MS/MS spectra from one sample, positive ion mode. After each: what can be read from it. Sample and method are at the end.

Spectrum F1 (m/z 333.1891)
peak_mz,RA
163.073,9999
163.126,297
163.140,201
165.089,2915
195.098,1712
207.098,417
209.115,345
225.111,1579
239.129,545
Likely formula C12H24N6O5 ([M+H]+, ion C12H25N6O5+). Estimated probability 0.96. Eluted at 129 s.
Peak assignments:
  225.111: C10H15N3O3+•
  207.098: C7H15N2O5+ loss of C5H10N4
  195.098: C6H15N2O5+ loss of C6H10N4
  163.073: C6H7N6+ loss of C6H18O5
Chance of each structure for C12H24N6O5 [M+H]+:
  COCN(COC)c1nc(NCO)nc(N(COC)COC)n1 47%
  COCNc1nc(N(CO)COC)nc(N(COC)COC)n1 30%
  not listed 23%

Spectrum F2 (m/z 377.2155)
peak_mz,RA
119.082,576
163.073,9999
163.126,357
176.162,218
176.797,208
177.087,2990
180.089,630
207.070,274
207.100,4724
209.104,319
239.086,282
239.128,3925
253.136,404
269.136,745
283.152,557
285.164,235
C14H28N6O6, [M+H]+: COCN(CO)c1nc(N(COC)COC)nc(N(COC)COC)n1 or an isomer (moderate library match). Eluted at 149 s.
Peak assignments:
  283.152: C11H19N6O3+ loss of C3H10O3
  163.073: C6H7N6+
  119.082: C4H11N2O2+

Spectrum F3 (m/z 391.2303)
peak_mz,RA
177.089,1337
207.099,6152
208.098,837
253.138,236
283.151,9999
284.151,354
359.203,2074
Neutral formula C15H30N6O6 ([M+H]+); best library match Hexa(methoxymethyl)melamine, SMILES COCN(COC)c1nc(N(COC)COC)nc(N(COC)COC)n1. Eluted at 164 s.
Peak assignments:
  359.203: C14H27N6O5+ loss of CH4O
  283.151: C13H21N3O4+•
  253.138: C9H21N2O6+ loss of C6H10N4
  207.099: C8H11N6O+ loss of C7H20O5
  177.089: C7H9N6+

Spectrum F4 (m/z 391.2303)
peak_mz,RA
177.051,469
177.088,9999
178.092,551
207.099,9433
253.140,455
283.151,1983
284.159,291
Hexa(methoxymethyl)melamine, C15H30N6O6, [M+H]+, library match (level 2). SMILES COCN(COC)c1nc(N(COC)COC)nc(N(COC)COC)n1. Eluted at 164 s.
Peak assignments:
  283.151: C13H21N3O4+•
  253.140: C9H21N2O6+ loss of C6H10N4
  207.099: C8H11N6O+ loss of C7H20O5
  177.088: C7H9N6+

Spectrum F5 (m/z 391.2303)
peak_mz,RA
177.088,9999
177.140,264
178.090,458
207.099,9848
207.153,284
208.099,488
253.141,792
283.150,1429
[M+H]+ of Hexa(methoxymethyl)melamine (C15H30N6O6); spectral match. COCN(COC)c1nc(N(COC)COC)nc(N(COC)COC)n1. Eluted at 165 s.
Peak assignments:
  177.088: C7H9N6+

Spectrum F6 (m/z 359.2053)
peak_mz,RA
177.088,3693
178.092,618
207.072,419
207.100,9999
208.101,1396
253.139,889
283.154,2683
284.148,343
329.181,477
Composition C14H27N6O5+; not identified further. Class: Organonitrogen compounds. Estimated probability 0.97. Eluted at 165 s.
Peak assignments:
  283.154: C13H21N3O4+•
  253.139: C10H17N6O2+ loss of C4H10O3
  207.072: C5H11N4O5+ loss of C9H16N2
  177.088: C7H9N6+ loss of C7H18O5
Chance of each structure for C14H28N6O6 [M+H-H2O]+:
  COCN(CO)c1nc(N(COC)COC)nc(N(COC)COC)n1 30%
  not listed 70%

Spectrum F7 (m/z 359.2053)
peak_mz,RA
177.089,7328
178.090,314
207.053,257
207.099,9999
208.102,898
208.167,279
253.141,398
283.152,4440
Composition C14H27N6O5+; not identified further. Estimated probability 0.97. Eluted at 168 s.
Peak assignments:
  207.099: C10H13N3O2+•
Chance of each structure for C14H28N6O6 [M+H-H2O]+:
  COCN(CO)c1nc(N(COC)COC)nc(N(COC)COC)n1 30%
  not listed 70%

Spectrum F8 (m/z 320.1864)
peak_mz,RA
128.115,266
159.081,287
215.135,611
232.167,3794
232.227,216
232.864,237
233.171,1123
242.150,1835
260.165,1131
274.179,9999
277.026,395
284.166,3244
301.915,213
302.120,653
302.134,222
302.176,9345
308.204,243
Likely formula C18H25NO4 ([M+H]+, ion C18H26NO4+). Estimated probability 0.85. Eluted at 180 s.
Peak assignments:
  302.176: C18H24NO3+ loss of H2O
  284.166: C18H22NO2+ loss of 2 H2O
  274.179: C17H24NO2+ loss of CH2O2
  260.165: C16H22NO2+ loss of C2H4O2
Chance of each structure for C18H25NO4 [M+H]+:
  Camporidine B, CCCCCCC1CN(O)C2C=CC(=CC=CC(=O)O)C23OC13 42%
  not listed 58%

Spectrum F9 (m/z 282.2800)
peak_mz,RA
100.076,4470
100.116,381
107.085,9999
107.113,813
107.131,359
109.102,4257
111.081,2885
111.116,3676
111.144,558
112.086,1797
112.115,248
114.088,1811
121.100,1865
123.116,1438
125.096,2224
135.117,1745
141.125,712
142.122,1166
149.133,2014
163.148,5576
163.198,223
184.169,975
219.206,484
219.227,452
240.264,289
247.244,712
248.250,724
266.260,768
Composition C18H36NO+; not identified further. Estimated probability 1.00. Eluted at 313 s.
Peak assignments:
  184.169: C11H22NO+ loss of C7H14
  149.133: C11H17+ loss of C7H19NO
  142.122: C8H16NO+ loss of C10H20
  135.117: C10H15+ loss of C8H21NO
  125.096: C8H13O+ loss of C10H23N
  123.116: C9H15+ loss of C9H21NO
  121.100: C9H13+ loss of C9H23NO
  111.116: C8H15+ loss of C10H21NO
  111.081: C7H11O+ loss of C11H25N
  109.102: C8H13+ loss of C10H23NO
  107.085: C8H11+ loss of C10H25NO
  100.076: C5H10NO+ loss of C13H26

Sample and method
Source: Salinispora pacifica
MS platform: 6520 Quadrupole Time-of-Flight LC/MS
Sample: medium: A1 medium; extract: ethyl acetate; time: day 12; setting: isolation site: Hawaii; strain: CNT_855
Study: Salinispora chemotyping project
